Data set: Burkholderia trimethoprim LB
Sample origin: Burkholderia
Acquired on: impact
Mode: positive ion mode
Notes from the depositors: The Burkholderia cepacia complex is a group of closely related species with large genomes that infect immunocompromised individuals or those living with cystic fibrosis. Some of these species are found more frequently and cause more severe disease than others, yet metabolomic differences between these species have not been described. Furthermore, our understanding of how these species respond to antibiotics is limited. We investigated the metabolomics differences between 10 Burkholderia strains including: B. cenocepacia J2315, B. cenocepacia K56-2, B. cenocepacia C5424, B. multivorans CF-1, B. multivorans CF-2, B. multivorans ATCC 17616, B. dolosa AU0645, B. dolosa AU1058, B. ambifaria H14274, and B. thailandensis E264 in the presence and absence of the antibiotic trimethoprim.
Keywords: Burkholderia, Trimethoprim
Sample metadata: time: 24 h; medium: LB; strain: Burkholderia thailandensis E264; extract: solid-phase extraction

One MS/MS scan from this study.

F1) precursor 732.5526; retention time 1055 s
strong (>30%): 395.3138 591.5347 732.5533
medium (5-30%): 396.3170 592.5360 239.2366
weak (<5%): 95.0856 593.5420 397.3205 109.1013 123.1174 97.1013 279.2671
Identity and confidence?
Lipid: PE 35:1 (C40H78NO8P, [M+H]+).
Peaks: 95.0856: C7H11+; 239.2366: C16H31O+; 395.3138: C24H43O4+; 591.5347: C38H71O4+ loss of C2H8NO4P; 732.5533: C40H79NO8P+ precursor
